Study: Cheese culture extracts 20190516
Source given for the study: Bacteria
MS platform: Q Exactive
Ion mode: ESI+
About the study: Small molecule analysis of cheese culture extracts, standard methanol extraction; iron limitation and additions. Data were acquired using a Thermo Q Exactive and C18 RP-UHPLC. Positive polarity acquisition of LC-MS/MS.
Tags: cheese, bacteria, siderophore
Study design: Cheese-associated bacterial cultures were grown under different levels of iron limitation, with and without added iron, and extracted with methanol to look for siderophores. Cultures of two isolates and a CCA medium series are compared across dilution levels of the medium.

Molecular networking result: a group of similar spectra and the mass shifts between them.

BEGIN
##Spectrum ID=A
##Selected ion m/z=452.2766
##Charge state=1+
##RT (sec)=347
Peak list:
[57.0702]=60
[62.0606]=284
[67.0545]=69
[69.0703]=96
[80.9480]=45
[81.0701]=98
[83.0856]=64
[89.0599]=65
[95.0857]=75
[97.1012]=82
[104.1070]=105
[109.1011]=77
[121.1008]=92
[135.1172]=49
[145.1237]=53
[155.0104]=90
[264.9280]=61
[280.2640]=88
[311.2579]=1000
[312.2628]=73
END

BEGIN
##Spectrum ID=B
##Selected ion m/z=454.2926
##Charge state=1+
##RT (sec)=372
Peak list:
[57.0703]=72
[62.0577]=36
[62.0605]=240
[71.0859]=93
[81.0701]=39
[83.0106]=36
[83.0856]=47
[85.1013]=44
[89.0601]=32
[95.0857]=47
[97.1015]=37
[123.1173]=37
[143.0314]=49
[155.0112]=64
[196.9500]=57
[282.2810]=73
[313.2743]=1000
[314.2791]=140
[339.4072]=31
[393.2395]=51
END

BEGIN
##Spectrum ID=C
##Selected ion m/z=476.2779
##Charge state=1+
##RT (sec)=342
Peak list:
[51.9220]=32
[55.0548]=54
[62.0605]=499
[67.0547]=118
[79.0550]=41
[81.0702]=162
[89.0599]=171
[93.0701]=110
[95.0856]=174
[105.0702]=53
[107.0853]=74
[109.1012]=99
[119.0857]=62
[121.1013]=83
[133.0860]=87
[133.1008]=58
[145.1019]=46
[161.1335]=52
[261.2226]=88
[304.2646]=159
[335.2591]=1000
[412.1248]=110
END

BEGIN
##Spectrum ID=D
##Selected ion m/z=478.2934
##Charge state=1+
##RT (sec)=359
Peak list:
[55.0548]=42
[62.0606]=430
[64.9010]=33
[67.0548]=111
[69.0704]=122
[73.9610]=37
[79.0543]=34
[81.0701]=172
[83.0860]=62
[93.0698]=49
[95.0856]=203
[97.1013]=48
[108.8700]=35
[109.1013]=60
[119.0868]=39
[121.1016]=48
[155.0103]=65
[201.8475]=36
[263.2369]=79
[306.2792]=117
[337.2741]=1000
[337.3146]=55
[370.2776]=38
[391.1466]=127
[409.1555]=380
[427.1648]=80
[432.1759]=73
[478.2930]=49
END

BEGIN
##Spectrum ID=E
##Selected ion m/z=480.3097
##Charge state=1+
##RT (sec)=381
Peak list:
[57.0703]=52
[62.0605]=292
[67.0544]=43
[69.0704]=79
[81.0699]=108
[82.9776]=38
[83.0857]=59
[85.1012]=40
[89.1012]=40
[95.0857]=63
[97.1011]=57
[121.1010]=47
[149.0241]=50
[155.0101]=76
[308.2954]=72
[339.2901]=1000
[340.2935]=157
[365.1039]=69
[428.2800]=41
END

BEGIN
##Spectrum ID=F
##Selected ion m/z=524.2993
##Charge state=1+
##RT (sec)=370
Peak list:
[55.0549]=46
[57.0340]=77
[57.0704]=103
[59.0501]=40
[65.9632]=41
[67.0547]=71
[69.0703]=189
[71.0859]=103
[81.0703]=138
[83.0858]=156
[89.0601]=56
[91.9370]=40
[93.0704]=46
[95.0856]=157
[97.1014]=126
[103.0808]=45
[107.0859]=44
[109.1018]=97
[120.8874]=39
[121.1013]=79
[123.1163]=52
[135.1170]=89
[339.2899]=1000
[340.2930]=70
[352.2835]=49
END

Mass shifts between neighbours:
A to E: +28.0331, +C2H4
A to C: +24.0013, +C2
A to B: +2.0161, +H2
D to E: +2.0163, +H2
E to F: +43.9896, +CO2

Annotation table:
A: [M+H]+ of LPE 16:1, C21H42NO7P (rule-based lipid annotation). Double-bond position and branching are not determined.
E: LPE 18:1, C23H46NO7P, [M+H]+; lysophosphatidylethanolamine by its class-specific fragments. The chain is known only by its carbons and double bonds.
C: lysophosphatidylethanolamine; LPE 18:3; C23H42NO7P; [M+H]+.
B: Lipid: LPE 16:0 (C21H44NO7P, [M+H]+). The spectrum gives chain length, not branching or attachment site.
D: lysophosphatidylethanolamine; LPE 18:2; C23H44NO7P; [M+H]+. Double-bond position and branching are not determined.
F: Ion formula C24H47NO9P+; adduct and structure open. Class: Glycerophospholipids.
